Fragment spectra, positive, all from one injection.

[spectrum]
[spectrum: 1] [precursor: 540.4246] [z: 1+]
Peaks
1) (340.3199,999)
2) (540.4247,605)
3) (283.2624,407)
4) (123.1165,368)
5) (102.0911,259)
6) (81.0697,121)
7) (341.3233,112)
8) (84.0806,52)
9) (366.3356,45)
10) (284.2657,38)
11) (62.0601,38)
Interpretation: The ion is C31H58NO6+. Likely class: Fatty Acyls. Elutes at 7.5 min.
Peaks: m/z 540.4247 C31H58NO6+ (precursor) | m/z 366.3356 C23H44NO2+ | m/z 340.3199 C21H42NO2+ | m/z 283.2624 C18H35O2+ | m/z 123.1165 C9H15+ | m/z 102.0911 C5H12NO+ | m/z 84.0806 C5H10N+ | m/z 81.0697 C6H9+

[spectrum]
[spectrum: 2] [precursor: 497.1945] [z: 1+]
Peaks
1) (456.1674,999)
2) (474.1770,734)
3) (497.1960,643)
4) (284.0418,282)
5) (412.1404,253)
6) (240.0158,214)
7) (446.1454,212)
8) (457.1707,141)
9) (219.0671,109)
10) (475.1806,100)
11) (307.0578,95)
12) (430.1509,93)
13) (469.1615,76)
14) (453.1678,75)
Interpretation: No annotation. Elutes at 7.9 min.

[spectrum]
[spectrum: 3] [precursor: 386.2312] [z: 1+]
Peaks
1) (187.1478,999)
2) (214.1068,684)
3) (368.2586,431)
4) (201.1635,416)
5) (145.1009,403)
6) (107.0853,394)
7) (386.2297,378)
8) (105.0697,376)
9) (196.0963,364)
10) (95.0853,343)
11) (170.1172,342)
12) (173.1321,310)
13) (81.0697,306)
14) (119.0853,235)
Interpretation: C23H32NO4+; most likely C23H31NO4 as [M+H]+. No structure assigned. Elutes at 7.7 min.
Peaks: m/z 386.2297 C23H32NO4+ (precursor) | m/z 214.1068 C10H16NO4+ | m/z 201.1635 C15H21+ | m/z 196.0963 C10H14NO3+ | m/z 187.1478 C14H19+ | m/z 173.1321 C13H17+ | m/z 170.1172 C9H16NO2+ | m/z 145.1009 C11H13+ | m/z 119.0853 C9H11+ | m/z 107.0853 C8H11+ | m/z 105.0697 C8H9+ | m/z 95.0853 C7H11+ | m/z 81.0697 C6H9+

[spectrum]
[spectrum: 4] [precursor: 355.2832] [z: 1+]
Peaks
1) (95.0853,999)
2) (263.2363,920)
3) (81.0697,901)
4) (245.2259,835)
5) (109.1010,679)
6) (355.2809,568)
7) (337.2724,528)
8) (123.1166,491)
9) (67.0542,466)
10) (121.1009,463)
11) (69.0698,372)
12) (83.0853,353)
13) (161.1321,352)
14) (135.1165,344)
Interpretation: Level 3: C21H38O4 | [M+H]+ | MG 18:2 or isomer. Belongs to monoacylglycerol. Elutes at 7.7 min.
Peaks: m/z 355.2809 C21H39O4+ (precursor) | m/z 337.2724 C21H37O3+ (loss of H2O) | m/z 263.2363 C18H31O+ (loss of C3H8O3) | m/z 245.2259 C18H29+ | m/z 161.1321 C12H17+ | m/z 135.1165 C10H15+ | m/z 123.1166 C9H15+ | m/z 109.1010 C8H13+ | m/z 95.0853 C7H11+ | m/z 83.0853 C6H11+ | m/z 81.0697 C6H9+

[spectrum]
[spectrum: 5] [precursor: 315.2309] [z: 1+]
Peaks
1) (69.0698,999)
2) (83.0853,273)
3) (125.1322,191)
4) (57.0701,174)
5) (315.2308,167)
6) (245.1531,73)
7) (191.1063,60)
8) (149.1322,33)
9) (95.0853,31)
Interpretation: The ion is C21H31O2+. Elutes at 7.6 min.
Peaks: m/z 315.2308 C21H31O2+ (precursor) | m/z 245.1531 C16H21O2+ (loss of C5H10) | m/z 191.1063 C12H15O2+ | m/z 125.1322 C9H17+ | m/z 83.0853 C6H11+ | m/z 69.0698 C5H9+ | m/z 57.0701 C4H9+

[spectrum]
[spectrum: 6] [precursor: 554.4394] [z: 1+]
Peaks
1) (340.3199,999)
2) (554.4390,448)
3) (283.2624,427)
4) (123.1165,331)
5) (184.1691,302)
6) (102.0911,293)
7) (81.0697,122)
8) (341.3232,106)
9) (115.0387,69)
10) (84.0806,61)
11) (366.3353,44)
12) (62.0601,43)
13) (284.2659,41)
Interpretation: The ion is C32H60NO6+. Likely class: Fatty Acyls. Elutes at 7.9 min.
Peaks: m/z 554.4390 C32H60NO6+ (precursor) | m/z 366.3353 C23H44NO2+ | m/z 340.3199 C21H42NO2+ | m/z 283.2624 C18H35O2+ | m/z 184.1691 C11H22NO+ | m/z 123.1165 C9H15+ | m/z 115.0387 C5H7O3+ | m/z 102.0911 C5H12NO+ | m/z 84.0806 C5H10N+ | m/z 81.0697 C6H9+ | m/z 62.0601 C2H8NO+

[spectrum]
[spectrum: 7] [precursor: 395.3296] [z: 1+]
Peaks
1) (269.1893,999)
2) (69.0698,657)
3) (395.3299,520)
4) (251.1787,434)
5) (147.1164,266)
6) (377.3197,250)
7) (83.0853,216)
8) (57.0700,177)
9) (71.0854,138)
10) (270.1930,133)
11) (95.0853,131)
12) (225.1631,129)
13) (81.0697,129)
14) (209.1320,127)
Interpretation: The ion is C28H43O+. Likely class: Steroids and steroid derivatives. Elutes at 7.7 min.
Peaks: m/z 395.3299 C28H43O+ (precursor) | m/z 377.3197 C28H41+ (loss of H2O) | m/z 269.1893 C19H25O+ | m/z 251.1787 C19H23+ | m/z 225.1631 C17H21+ | m/z 209.1320 C16H17+ | m/z 147.1164 C11H15+ | m/z 95.0853 C7H11+ | m/z 83.0853 C6H11+ | m/z 81.0697 C6H9+ | m/z 71.0854 C5H11+ | m/z 69.0698 C5H9+ | m/z 57.0700 C4H9+

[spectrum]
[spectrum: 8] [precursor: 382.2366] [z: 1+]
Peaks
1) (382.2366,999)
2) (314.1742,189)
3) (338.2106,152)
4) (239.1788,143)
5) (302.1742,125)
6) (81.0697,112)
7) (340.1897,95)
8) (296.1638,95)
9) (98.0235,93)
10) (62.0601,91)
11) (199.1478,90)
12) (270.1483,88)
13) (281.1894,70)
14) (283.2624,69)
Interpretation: The ion is C24H32NO3+. Elutes at 7.7 min.
Peaks: m/z 382.2366 C24H32NO3+ (precursor) | m/z 340.1897 C21H26NO3+ (loss of C3H6) | m/z 338.2106 C22H28NO2+ (loss of C2H4O) | m/z 314.1742 C19H24NO3+ (loss of C5H8) | m/z 302.1742 C18H24NO3+ (loss of C6H8) | m/z 296.1638 C19H22NO2+ (loss of C5H10O) | m/z 281.1894 C20H25O+ | m/z 270.1483 C17H20NO2+ | m/z 239.1788 C18H23+ | m/z 199.1478 C15H19+ | m/z 98.0235 C4H4NO2+ | m/z 81.0697 C6H9+ | m/z 62.0601 C2H8NO+

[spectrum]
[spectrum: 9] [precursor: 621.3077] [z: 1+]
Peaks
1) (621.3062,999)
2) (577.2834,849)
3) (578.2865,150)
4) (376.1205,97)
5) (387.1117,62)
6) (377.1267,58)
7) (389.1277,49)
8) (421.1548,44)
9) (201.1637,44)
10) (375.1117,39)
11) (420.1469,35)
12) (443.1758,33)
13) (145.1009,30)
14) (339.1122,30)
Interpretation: Not annotated. Elutes at 7.8 min.

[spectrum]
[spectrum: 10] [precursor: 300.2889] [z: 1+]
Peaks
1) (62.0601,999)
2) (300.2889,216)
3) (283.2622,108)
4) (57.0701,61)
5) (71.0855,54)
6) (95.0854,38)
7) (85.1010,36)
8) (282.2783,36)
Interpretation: C18H37NO2, seen as [M+H]+. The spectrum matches Palmitoylethanolamide, CCCCCCCCCCCCCCCC(=O)NCCO (MSI level 2). In shorthand, NAE 16:0. The spectrum does not place double bonds or branches. Class: Organic acids and derivatives / Carboximidic acids and derivatives. Elutes at 7.6 min.
Peaks: m/z 300.2889 C18H38NO2+ (precursor) | m/z 283.2622 C18H35O2+ (loss of NH3) | m/z 282.2783 C18H36NO+ (loss of H2O) | m/z 95.0854 C7H11+ | m/z 85.1010 C6H13+ | m/z 71.0855 C5H11+ | m/z 62.0601 C2H8NO+ | m/z 57.0701 C4H9+

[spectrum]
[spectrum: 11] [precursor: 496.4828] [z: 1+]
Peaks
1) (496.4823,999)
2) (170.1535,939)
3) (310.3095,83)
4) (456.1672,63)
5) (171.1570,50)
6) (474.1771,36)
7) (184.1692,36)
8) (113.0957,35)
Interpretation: C30H62N3O2+; most likely C30H61N3O2 as [M+H]+. No structure assigned. Likely class: Fatty Acyls. Elutes at 7.5 min.
Structure candidates for C30H61N3O2 [M+H]+, most likely first: 0.11 CCCCCCCCCCCCCCCC(=O)NCCCCNCCCNC(=O)CCCCCC (in silico) | 0.89 other
Peaks: m/z 496.4823 C30H62N3O2+ (precursor) | m/z 310.3095 C20H40NO+ | m/z 170.1535 C10H20NO+

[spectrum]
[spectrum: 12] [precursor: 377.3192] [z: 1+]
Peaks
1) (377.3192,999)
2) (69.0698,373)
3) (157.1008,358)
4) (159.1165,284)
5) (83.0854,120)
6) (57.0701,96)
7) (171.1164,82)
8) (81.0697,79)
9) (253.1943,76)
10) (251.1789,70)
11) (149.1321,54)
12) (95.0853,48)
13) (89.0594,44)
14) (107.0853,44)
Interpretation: The ion is C28H41+. Elutes at 7.4 min.
Structure candidates for C28H44O2 [M+H-2H2O]+, most likely first: 0.06 CC1=C(C=CC2=CCCC3(C)C2CCC3C(C)C=CC(C)C(C)C)CC(O)CC1O | 0.05 CC(C)C(C)C=CC(C)C1CCC2C3=C(CCC21C)C1(C)CCC(O)CC1(O)C=C3 (in silico) | 0.89 other
Peaks: m/z 377.3192 C28H41+ (precursor) | m/z 253.1943 C19H25+ | m/z 251.1789 C19H23+ | m/z 171.1164 C13H15+ | m/z 159.1165 C12H15+ | m/z 157.1008 C12H13+ | m/z 149.1321 C11H17+ | m/z 107.0853 C8H11+ | m/z 95.0853 C7H11+ | m/z 83.0854 C6H11+ | m/z 81.0697 C6H9+ | m/z 69.0698 C5H9+ | m/z 57.0701 C4H9+

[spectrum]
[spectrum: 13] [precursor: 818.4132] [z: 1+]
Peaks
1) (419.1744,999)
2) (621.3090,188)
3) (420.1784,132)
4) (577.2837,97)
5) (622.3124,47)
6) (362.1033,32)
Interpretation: No annotation. Elutes at 7.6 min.

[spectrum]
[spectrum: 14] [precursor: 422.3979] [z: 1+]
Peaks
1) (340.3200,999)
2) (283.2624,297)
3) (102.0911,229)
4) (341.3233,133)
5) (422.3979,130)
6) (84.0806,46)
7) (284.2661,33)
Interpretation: The ion is C27H52NO2+. Elutes at 7.9 min.
Peaks: m/z 422.3979 C27H52NO2+ (precursor) | m/z 340.3200 C21H42NO2+ (loss of C6H10) | m/z 283.2624 C18H35O2+ | m/z 102.0911 C5H12NO+ | m/z 84.0806 C5H10N+

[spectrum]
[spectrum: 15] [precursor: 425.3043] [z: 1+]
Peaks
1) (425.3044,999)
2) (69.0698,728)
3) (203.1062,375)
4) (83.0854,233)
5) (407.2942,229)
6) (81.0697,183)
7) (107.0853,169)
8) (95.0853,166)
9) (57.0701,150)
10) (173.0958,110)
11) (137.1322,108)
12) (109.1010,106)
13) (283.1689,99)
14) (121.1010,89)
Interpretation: The ion is C28H41O3+. Elutes at 7.6 min.
Peaks: m/z 425.3044 C28H41O3+ (precursor) | m/z 407.2942 C28H39O2+ (loss of H2O) | m/z 283.1689 C19H23O2+ | m/z 203.1062 C13H15O2+ | m/z 173.0958 C12H13O+ | m/z 137.1322 C10H17+ | m/z 109.1010 C8H13+ | m/z 107.0853 C8H11+ | m/z 95.0853 C7H11+ | m/z 83.0854 C6H11+ | m/z 81.0697 C6H9+ | m/z 69.0698 C5H9+ | m/z 57.0701 C4H9+

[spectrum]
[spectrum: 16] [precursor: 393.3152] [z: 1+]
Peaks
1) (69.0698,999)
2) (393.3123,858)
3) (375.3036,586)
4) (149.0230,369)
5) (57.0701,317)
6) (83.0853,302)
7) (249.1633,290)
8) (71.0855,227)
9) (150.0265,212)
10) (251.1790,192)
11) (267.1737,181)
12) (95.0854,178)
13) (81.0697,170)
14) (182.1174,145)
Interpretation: The ion is C28H41O+. Elutes at 7.5 min.
Peaks: m/z 393.3123 C28H41O+ (precursor) | m/z 375.3036 C28H39+ (loss of H2O) | m/z 267.1737 C19H23O+ | m/z 251.1790 C19H23+ | m/z 249.1633 C19H21+ | m/z 95.0854 C7H11+ | m/z 83.0853 C6H11+ | m/z 81.0697 C6H9+ | m/z 71.0855 C5H11+ | m/z 69.0698 C5H9+ | m/z 57.0701 C4H9+

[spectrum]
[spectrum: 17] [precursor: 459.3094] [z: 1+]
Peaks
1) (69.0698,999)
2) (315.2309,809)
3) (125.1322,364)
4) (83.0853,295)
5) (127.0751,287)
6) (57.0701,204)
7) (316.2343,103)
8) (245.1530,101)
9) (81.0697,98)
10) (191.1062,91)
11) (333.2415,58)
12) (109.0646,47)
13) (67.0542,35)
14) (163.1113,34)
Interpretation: The ion is C28H43O5+. Likely class: Prenol lipids. Elutes at 7.6 min.
Peaks: m/z 333.2415 C21H33O3+ | m/z 315.2309 C21H31O2+ | m/z 245.1530 C16H21O2+ | m/z 191.1062 C12H15O2+ | m/z 127.0751 C7H11O2+ | m/z 125.1322 C9H17+ | m/z 109.0646 C7H9O+ | m/z 83.0853 C6H11+ | m/z 81.0697 C6H9+ | m/z 69.0698 C5H9+ | m/z 57.0701 C4H9+

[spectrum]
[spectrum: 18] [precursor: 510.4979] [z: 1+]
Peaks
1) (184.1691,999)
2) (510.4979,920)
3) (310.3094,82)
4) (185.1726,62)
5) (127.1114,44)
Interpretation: C31H64N3O2+; most likely C31H63N3O2 as [M+H]+. No structure assigned. Likely class: Fatty Acyls. Elutes at 7.7 min.
Structure candidates for C31H63N3O2 [M+H]+, most likely first: 0.20 CCCCCCCCCCCCCCCC(=O)NCCCCNCCCNC(=O)CCCCCCC (in silico) | 0.80 other
Peaks: m/z 510.4979 C31H64N3O2+ (precursor) | m/z 310.3094 C20H40NO+ | m/z 184.1691 C11H22NO+ | m/z 127.1114 C8H15O+

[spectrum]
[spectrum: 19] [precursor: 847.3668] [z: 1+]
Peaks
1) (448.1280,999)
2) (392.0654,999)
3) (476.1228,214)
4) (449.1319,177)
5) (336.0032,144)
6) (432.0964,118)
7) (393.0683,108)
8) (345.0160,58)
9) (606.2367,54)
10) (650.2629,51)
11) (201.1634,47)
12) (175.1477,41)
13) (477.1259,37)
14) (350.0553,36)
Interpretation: No annotation. Elutes at 7.8 min.

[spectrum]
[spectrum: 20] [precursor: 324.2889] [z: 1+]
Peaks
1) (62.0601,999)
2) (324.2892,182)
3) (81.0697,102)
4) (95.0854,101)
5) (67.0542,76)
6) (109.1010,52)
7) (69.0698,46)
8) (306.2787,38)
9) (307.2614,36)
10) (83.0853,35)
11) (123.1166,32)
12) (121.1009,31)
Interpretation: Lipid NAE 18:2 (C20H37NO2, [M+H]+); chains and positions are not fixed. Elutes at 7.6 min.
Peaks: m/z 324.2892 C20H38NO2+ (precursor) | m/z 109.1010 C8H13+ | m/z 95.0854 C7H11+ | m/z 81.0697 C6H9+ | m/z 69.0698 C5H9+ | m/z 67.0542 C5H7+ | m/z 62.0601 C2H8NO+

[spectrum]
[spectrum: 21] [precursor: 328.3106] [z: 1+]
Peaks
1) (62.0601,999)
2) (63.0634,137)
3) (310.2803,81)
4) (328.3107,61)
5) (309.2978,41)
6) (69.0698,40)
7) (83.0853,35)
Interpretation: Unassigned. Elutes at 7.6 min.

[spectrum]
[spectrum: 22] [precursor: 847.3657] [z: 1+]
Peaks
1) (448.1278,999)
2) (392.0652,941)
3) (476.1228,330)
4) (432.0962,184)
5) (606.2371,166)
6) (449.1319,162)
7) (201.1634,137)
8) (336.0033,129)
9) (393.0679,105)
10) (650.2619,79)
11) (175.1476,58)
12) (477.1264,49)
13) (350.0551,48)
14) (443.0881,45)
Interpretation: Unassigned. Elutes at 7.6 min.

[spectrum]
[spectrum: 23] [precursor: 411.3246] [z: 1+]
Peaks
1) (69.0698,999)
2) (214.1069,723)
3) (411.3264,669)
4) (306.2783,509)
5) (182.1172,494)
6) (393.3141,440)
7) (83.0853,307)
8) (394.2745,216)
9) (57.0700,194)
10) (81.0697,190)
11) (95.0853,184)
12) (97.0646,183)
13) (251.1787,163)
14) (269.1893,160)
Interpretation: The ion is C28H43O2+. Likely class: Steroids and steroid derivatives. Elutes at 7.8 min.
Peaks: m/z 411.3264 C28H43O2+ (precursor) | m/z 393.3141 C28H41O+ (loss of H2O) | m/z 269.1893 C19H25O+ | m/z 251.1787 C19H23+ | m/z 97.0646 C6H9O+ | m/z 95.0853 C7H11+ | m/z 83.0853 C6H11+ | m/z 81.0697 C6H9+ | m/z 69.0698 C5H9+ | m/z 57.0700 C4H9+

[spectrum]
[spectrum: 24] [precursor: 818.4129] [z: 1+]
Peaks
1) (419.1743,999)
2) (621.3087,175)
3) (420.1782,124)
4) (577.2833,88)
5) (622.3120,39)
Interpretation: Unassigned. Elutes at 7.7 min.

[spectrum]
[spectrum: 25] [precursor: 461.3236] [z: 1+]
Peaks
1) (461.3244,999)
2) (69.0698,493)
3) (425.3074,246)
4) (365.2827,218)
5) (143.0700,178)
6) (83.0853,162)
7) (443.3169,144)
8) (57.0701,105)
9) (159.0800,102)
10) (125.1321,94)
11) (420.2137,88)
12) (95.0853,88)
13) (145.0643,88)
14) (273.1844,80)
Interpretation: The ion is C28H45O5+. Elutes at 7.5 min.
Peaks: m/z 461.3244 C28H45O5+ (precursor) | m/z 365.2827 C26H37O+ (loss of C2H8O4) | m/z 273.1844 C18H25O2+ | m/z 159.0800 C11H11O+ | m/z 145.0643 C10H9O+ | m/z 143.0700 C7H11O3+ | m/z 125.1321 C9H17+ | m/z 95.0853 C7H11+ | m/z 83.0853 C6H11+ | m/z 69.0698 C5H9+ | m/z 57.0701 C4H9+

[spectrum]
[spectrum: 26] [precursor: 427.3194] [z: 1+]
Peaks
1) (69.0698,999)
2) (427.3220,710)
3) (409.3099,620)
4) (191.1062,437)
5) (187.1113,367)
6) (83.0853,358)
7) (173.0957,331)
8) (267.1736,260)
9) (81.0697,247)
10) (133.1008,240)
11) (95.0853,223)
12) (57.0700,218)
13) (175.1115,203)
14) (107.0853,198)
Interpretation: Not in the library, but it fragments like Ergosterol peroxide (CC(C)C(C)C=CC(C)C1CCC2C1(C)CCC1C23C=CC2(CC(O)CCC12C)OO3) offset by -2.0157 = -H2. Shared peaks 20, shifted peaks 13. Ion C28H43O3+, neutral C28H42O3. Treat the relationship as a lead only. Elutes at 7.4 min.
Peaks: m/z 427.3220 C28H43O3+ (precursor) | m/z 409.3099 C28H41O2+ (loss of H2O) | m/z 267.1736 C19H23O+ | m/z 191.1062 C12H15O2+ | m/z 187.1113 C13H15O+ | m/z 175.1115 C12H15O+ | m/z 173.0957 C12H13O+ | m/z 133.1008 C10H13+ | m/z 107.0853 C8H11+ | m/z 95.0853 C7H11+ | m/z 83.0853 C6H11+ | m/z 81.0697 C6H9+ | m/z 69.0698 C5H9+ | m/z 57.0700 C4H9+

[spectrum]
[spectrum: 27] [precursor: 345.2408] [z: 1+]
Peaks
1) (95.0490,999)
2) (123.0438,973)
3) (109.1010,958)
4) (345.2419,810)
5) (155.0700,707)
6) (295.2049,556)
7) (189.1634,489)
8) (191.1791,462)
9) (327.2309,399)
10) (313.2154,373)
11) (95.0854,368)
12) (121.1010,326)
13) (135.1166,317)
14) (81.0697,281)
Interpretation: The ion is C22H33O3+. Likely class: Prenol lipids. Elutes at 7.6 min.
Peaks: m/z 345.2419 C22H33O3+ (precursor) | m/z 327.2309 C22H31O2+ (loss of H2O) | m/z 313.2154 C21H29O2+ (loss of CH4O) | m/z 295.2049 C21H27O+ (loss of CH6O2) | m/z 191.1791 C14H23+ | m/z 189.1634 C14H21+ | m/z 155.0700 C8H11O3+ | m/z 135.1166 C10H15+ | m/z 123.0438 C7H7O2+ | m/z 109.1010 C8H13+ | m/z 95.0854 C7H11+ | m/z 95.0490 C6H7O+ | m/z 81.0697 C6H9+

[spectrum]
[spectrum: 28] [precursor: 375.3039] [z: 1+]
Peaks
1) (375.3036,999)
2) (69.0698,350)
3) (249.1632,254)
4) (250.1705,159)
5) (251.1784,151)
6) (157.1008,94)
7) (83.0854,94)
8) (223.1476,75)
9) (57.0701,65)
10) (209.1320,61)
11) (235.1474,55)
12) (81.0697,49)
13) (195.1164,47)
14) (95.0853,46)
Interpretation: The ion is C28H39+. Elutes at 7.6 min.
Peaks: m/z 375.3036 C28H39+ (precursor) | m/z 251.1784 C19H23+ | m/z 250.1705 C19H22+• | m/z 249.1632 C19H21+ | m/z 235.1474 C18H19+ | m/z 223.1476 C17H19+ | m/z 209.1320 C16H17+ | m/z 195.1164 C15H15+ | m/z 157.1008 C12H13+ | m/z 95.0853 C7H11+ | m/z 83.0854 C6H11+ | m/z 81.0697 C6H9+ | m/z 69.0698 C5H9+ | m/z 57.0701 C4H9+

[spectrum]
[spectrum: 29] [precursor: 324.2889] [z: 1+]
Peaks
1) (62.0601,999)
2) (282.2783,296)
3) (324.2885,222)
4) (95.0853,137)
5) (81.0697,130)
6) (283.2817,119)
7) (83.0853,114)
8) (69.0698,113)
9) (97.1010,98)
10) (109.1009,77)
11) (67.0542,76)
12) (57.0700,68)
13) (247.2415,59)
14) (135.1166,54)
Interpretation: Lipid: NAE 18:2 (C20H37NO2, [M+H]+). Elutes at 7.9 min.
Peaks: m/z 324.2885 C20H38NO2+ (precursor) | m/z 282.2783 C18H36NO+ (loss of C2H2O) | m/z 247.2415 C18H31+ (loss of C2H7NO2) | m/z 135.1166 C10H15+ | m/z 109.1009 C8H13+ | m/z 97.1010 C7H13+ | m/z 95.0853 C7H11+ | m/z 83.0853 C6H11+ | m/z 81.0697 C6H9+ | m/z 69.0698 C5H9+ | m/z 67.0542 C5H7+ | m/z 62.0601 C2H8NO+ | m/z 57.0700 C4H9+

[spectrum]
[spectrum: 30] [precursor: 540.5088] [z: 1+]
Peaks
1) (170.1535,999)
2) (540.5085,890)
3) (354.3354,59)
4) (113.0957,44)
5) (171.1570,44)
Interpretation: Tentative composition C32H66N3O3+. Elutes at 7.7 min.
Peaks: m/z 540.5085 C32H66N3O3+ (precursor) | m/z 354.3354 C22H44NO2+ | m/z 170.1535 C10H20NO+ | m/z 113.0957 C7H13O+

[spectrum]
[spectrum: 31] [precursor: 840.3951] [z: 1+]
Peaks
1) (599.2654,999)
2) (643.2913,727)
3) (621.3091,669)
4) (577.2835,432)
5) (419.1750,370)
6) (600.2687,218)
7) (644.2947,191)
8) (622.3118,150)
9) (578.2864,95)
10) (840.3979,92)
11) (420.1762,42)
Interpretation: Not annotated. Elutes at 7.6 min.

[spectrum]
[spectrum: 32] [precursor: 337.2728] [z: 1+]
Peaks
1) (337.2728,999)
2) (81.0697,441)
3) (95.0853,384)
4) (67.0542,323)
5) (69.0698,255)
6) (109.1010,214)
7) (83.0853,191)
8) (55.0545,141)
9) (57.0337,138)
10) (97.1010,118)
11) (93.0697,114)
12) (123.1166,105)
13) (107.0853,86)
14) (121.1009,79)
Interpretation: The ion is C21H37O3+. Elutes at 7.5 min.
Peaks: m/z 337.2728 C21H37O3+ (precursor) | m/z 123.1166 C9H15+ | m/z 109.1010 C8H13+ | m/z 107.0853 C8H11+ | m/z 97.1010 C7H13+ | m/z 95.0853 C7H11+ | m/z 93.0697 C7H9+ | m/z 83.0853 C6H11+ | m/z 81.0697 C6H9+ | m/z 69.0698 C5H9+ | m/z 67.0542 C5H7+ | m/z 57.0337 C3H5O+ | m/z 55.0545 C4H7+

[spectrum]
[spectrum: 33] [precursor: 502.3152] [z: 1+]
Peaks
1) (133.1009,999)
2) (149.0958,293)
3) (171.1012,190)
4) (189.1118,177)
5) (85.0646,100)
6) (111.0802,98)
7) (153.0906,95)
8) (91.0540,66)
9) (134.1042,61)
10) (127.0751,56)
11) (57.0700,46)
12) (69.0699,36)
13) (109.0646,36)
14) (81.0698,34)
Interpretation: C29H40O6, [M+NH4]+: CCCc1ccc(C2OC(C(O)CO)C3OC(c4ccc(CCC)cc4)OC(CCC)C3O2)cc1 or an isomer (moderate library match). (Benzenoids / Benzene and substituted derivatives). Elutes at 7.6 min.
Peaks: m/z 189.1118 C9H17O4+ | m/z 171.1012 C9H15O3+ | m/z 153.0906 C9H13O2+ | m/z 149.0958 C10H13O+ | m/z 133.1009 C10H13+ | m/z 109.0646 C7H9O+ | m/z 91.0540 C7H7+ | m/z 85.0646 C5H9O+

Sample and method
Species: Alternaria
Instrument: Q Exactive
This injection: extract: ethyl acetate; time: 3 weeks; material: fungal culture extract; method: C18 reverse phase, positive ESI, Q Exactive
Study: Chemical and Genetic Fungal Diversity
Repository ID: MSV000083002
